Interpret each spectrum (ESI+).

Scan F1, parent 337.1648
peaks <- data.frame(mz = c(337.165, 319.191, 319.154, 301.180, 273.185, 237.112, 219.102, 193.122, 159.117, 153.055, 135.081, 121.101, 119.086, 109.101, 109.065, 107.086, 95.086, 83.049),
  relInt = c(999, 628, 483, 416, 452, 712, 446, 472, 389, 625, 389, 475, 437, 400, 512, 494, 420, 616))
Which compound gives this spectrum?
Ion formula C18H25O6+; adduct and structure open. Retention time: 497 s.
Peak assignments: m/z 337.165 C18H25O6+ precursor; m/z 319.154 C18H23O5+ loss of H2O; m/z 237.112 C13H17O4+; m/z 219.102 C13H15O3+; m/z 193.122 C12H17O2+; m/z 159.117 C12H15+; m/z 153.055 C8H9O3+; m/z 135.081 C9H11O+; m/z 121.101 C9H13+; m/z 119.086 C9H11+; m/z 109.101 C8H13+; m/z 109.065 C7H9O+; m/z 107.086 C8H11+; m/z 95.086 C7H11+; m/z 83.049 C5H7O+

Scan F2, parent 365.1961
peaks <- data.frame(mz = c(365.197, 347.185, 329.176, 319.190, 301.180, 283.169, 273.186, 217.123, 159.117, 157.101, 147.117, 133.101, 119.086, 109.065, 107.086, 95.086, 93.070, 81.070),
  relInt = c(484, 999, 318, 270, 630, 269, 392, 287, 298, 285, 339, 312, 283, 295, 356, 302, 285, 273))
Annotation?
C20H29O6+; most likely C20H28O6 as [M+H]+. No structure assigned. Retention time: 492 s.
Peak assignments: m/z 365.197 C20H29O6+ precursor; m/z 347.185 C20H27O5+ loss of H2O; m/z 329.176 C20H25O4+ loss of 2 H2O; m/z 301.180 C19H25O3+ loss of CH2O2 + H2O; m/z 283.169 C19H23O2+ loss of CH6O4; m/z 217.123 C14H17O2+; m/z 159.117 C12H15+; m/z 157.101 C12H13+; m/z 147.117 C11H15+; m/z 133.101 C10H13+; m/z 119.086 C9H11+; m/z 109.065 C7H9O+; m/z 107.086 C8H11+; m/z 95.086 C7H11+; m/z 93.070 C7H9+; m/z 81.070 C6H9+

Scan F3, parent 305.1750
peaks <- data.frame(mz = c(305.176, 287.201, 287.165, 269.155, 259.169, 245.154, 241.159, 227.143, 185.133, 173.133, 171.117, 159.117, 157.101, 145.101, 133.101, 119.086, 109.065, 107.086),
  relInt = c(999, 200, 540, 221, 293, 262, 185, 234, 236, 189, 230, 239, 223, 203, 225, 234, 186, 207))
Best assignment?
Ion formula C18H25O4+; adduct and structure open. Retention time: 498 s.
Peak assignments: m/z 305.176 C18H25O4+ precursor; m/z 287.165 C18H23O3+ loss of H2O; m/z 269.155 C18H21O2+ loss of 2 H2O; m/z 259.169 C17H23O2+ loss of CH2O2; m/z 245.154 C16H21O2+ loss of C2H4O2; m/z 241.159 C17H21O+ loss of CH2O2 + H2O; m/z 227.143 C16H19O+ loss of C2H6O3; m/z 185.133 C14H17+; m/z 173.133 C13H17+; m/z 171.117 C13H15+; m/z 159.117 C12H15+; m/z 157.101 C12H13+; m/z 145.101 C11H13+; m/z 133.101 C10H13+; m/z 119.086 C9H11+; m/z 109.065 C7H9O+; m/z 107.086 C8H11+

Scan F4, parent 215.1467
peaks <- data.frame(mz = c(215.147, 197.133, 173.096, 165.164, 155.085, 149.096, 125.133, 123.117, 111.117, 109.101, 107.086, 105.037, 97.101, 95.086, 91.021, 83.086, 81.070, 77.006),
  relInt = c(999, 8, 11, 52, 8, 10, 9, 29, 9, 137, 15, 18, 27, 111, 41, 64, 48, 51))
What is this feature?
Ion formula C12H23OS+; adduct and structure open. Retention time: 495 s.
Peak assignments: m/z 215.147 C12H23OS+ precursor; m/z 165.164 C12H21+ loss of H2OS; m/z 125.133 C9H17+ loss of C3H6OS; m/z 123.117 C9H15+ loss of C3H8OS; m/z 111.117 C8H15+; m/z 109.101 C8H13+; m/z 107.086 C8H11+; m/z 105.037 C4H9OS+; m/z 97.101 C7H13+; m/z 95.086 C7H11+; m/z 91.021 C3H7OS+; m/z 83.086 C6H11+; m/z 81.070 C6H9+; m/z 77.006 C2H5OS+

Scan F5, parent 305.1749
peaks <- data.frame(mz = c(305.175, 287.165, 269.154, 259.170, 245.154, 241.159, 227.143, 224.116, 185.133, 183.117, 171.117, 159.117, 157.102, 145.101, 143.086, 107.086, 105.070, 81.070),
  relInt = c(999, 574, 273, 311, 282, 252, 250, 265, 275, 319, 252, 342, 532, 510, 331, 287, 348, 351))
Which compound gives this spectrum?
Ion formula C18H25O4+; adduct and structure open. Retention time: 492 s.
Peak assignments: m/z 305.175 C18H25O4+ precursor; m/z 287.165 C18H23O3+ loss of H2O; m/z 269.154 C18H21O2+ loss of 2 H2O; m/z 259.170 C17H23O2+ loss of CH2O2; m/z 245.154 C16H21O2+ loss of C2H4O2; m/z 241.159 C17H21O+ loss of CH2O2 + H2O; m/z 227.143 C16H19O+ loss of C2H6O3; m/z 185.133 C14H17+; m/z 183.117 C14H15+; m/z 171.117 C13H15+; m/z 159.117 C12H15+; m/z 157.102 C12H13+; m/z 145.101 C11H13+; m/z 143.086 C11H11+; m/z 107.086 C8H11+; m/z 105.070 C8H9+; m/z 81.070 C6H9+

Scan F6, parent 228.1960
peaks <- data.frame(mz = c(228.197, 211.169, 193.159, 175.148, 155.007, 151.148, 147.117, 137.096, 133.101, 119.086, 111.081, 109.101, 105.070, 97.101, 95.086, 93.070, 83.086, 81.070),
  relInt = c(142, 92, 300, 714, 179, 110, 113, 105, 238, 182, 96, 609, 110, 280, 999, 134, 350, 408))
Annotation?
Ion formula C13H26NO2+; adduct and structure open. Class: Fatty Acyls. Retention time: 494 s.
Peak assignments: m/z 228.197 C13H26NO2+ precursor; m/z 211.169 C13H23O2+ loss of NH3; m/z 193.159 C13H21O+ loss of H2O + NH3; m/z 175.148 C13H19+ loss of 2 H2O + NH3; m/z 151.148 C11H19+ loss of C2H7NO2; m/z 147.117 C11H15+ loss of C2H11NO2; m/z 133.101 C10H13+ loss of C3H13NO2; m/z 119.086 C9H11+; m/z 111.081 C7H11O+; m/z 109.101 C8H13+; m/z 105.070 C8H9+; m/z 97.101 C7H13+; m/z 95.086 C7H11+; m/z 93.070 C7H9+; m/z 83.086 C6H11+; m/z 81.070 C6H9+

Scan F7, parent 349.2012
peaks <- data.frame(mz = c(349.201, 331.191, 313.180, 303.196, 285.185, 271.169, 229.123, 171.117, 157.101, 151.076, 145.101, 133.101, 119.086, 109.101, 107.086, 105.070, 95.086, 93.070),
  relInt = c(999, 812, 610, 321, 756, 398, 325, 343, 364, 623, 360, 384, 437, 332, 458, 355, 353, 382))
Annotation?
C20H29O5+; most likely C20H28O5 as [M+H]+. No structure assigned. Retention time: 498 s.
Peak assignments: m/z 349.201 C20H29O5+ precursor; m/z 331.191 C20H27O4+ loss of H2O; m/z 313.180 C20H25O3+ loss of 2 H2O; m/z 303.196 C19H27O3+ loss of CH2O2; m/z 285.185 C19H25O2+ loss of CH2O2 + H2O; m/z 271.169 C18H23O2+ loss of C2H6O3; m/z 229.123 C15H17O2+; m/z 171.117 C13H15+; m/z 157.101 C12H13+; m/z 151.076 C9H11O2+; m/z 145.101 C11H13+; m/z 133.101 C10H13+; m/z 119.086 C9H11+; m/z 109.101 C8H13+; m/z 107.086 C8H11+; m/z 105.070 C8H9+; m/z 95.086 C7H11+; m/z 93.070 C7H9+

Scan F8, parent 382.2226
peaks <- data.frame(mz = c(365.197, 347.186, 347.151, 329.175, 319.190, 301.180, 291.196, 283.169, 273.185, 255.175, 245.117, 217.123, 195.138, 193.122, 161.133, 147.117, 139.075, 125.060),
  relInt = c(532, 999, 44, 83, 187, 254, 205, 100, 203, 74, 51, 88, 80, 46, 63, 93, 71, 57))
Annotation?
C20H32NO6+; most likely C20H28O6 as [M+NH4]+. No structure assigned. Retention time: 490 s.
Peak assignments: m/z 365.197 C20H29O6+ loss of NH3; m/z 347.186 C20H27O5+ loss of H2O + NH3; m/z 329.175 C20H25O4+ loss of 2 H2O + NH3; m/z 319.190 C19H27O4+ loss of CH5NO2; m/z 301.180 C19H25O3+ loss of CH7NO3; m/z 291.196 C18H27O3+ loss of C2H5NO3; m/z 283.169 C19H23O2+ loss of CH9NO4; m/z 273.185 C18H25O2+; m/z 255.175 C18H23O+; m/z 217.123 C14H17O2+; m/z 195.138 C12H19O2+; m/z 193.122 C12H17O2+; m/z 161.133 C12H17+; m/z 147.117 C11H15+; m/z 139.075 C8H11O2+; m/z 125.060 C7H9O2+

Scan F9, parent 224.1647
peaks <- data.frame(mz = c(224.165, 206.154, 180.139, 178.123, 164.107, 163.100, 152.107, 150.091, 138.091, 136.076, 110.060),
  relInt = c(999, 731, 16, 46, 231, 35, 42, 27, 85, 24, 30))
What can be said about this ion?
C13H22NO2+; most likely C13H21NO2 as [M+H]+. No structure assigned. Retention time: 500 s.
Peak assignments: m/z 224.165 C13H22NO2+ precursor; m/z 206.154 C13H20NO+ loss of H2O; m/z 178.123 C11H16NO+ loss of C2H6O; m/z 164.107 C10H14NO+ loss of C3H8O; m/z 152.107 C9H14NO+ loss of C4H8O; m/z 138.091 C8H12NO+ loss of C5H10O; m/z 110.060 C6H8NO+

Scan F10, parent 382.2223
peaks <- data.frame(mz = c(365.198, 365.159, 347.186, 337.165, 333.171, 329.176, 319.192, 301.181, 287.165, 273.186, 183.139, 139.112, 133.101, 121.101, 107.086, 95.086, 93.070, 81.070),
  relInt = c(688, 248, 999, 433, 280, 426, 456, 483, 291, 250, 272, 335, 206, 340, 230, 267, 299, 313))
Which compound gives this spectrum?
C20H32NO6+; most likely C20H28O6 as [M+NH4]+. No structure assigned. Retention time: 496 s.
Peak assignments: m/z 347.186 C20H27O5+ loss of H2O + NH3; m/z 337.165 C18H25O6+ loss of C2H7N; m/z 333.171 C19H25O5+ loss of CH7NO; m/z 329.176 C20H25O4+ loss of 2 H2O + NH3; m/z 273.186 C18H25O2+; m/z 183.139 C11H19O2+; m/z 139.112 C9H15O+; m/z 133.101 C10H13+; m/z 121.101 C9H13+; m/z 107.086 C8H11+; m/z 95.086 C7H11+; m/z 93.070 C7H9+; m/z 81.070 C6H9+

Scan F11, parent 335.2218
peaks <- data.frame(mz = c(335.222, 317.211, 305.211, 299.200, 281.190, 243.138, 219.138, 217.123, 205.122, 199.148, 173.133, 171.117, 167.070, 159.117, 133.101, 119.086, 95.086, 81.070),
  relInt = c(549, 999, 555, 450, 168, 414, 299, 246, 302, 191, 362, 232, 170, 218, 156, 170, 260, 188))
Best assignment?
C20H31O4+; most likely C20H30O4 as [M+H]+. No structure assigned. Retention time: 491 s.
Peak assignments: m/z 335.222 C20H31O4+ precursor; m/z 317.211 C20H29O3+ loss of H2O; m/z 305.211 C19H29O3+ loss of CH2O; m/z 299.200 C20H27O2+ loss of 2 H2O; m/z 281.190 C20H25O+ loss of 3 H2O; m/z 219.138 C14H19O2+; m/z 217.123 C14H17O2+; m/z 205.122 C13H17O2+; m/z 199.148 C15H19+; m/z 173.133 C13H17+; m/z 171.117 C13H15+; m/z 167.070 C9H11O3+; m/z 159.117 C12H15+; m/z 133.101 C10H13+; m/z 119.086 C9H11+; m/z 95.086 C7H11+; m/z 81.070 C6H9+

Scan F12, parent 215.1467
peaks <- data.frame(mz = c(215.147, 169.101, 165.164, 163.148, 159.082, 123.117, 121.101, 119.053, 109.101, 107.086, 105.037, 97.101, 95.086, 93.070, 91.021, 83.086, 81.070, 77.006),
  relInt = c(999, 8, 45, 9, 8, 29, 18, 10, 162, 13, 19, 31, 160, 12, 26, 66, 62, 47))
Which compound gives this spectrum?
Ion formula C12H23OS+; adduct and structure open. Retention time: 501 s.
Peak assignments: m/z 215.147 C12H23OS+ precursor; m/z 165.164 C12H21+ loss of H2OS; m/z 163.148 C12H19+ loss of H4OS; m/z 123.117 C9H15+ loss of C3H8OS; m/z 121.101 C9H13+ loss of C3H10OS; m/z 119.053 C5H11OS+ loss of C7H12; m/z 109.101 C8H13+; m/z 107.086 C8H11+; m/z 105.037 C4H9OS+; m/z 97.101 C7H13+; m/z 95.086 C7H11+; m/z 93.070 C7H9+; m/z 91.021 C3H7OS+; m/z 83.086 C6H11+; m/z 81.070 C6H9+; m/z 77.006 C2H5OS+

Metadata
Source given for the study: environmental samples
MS platform: Q Exactive
Study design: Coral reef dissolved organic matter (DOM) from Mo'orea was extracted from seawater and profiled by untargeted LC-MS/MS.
Method: Q Exactive LC-MS/MS, PPL extract
Setting: coral reef, Mo'orea
Material: seawater DOM (PPL extract)
Dataset: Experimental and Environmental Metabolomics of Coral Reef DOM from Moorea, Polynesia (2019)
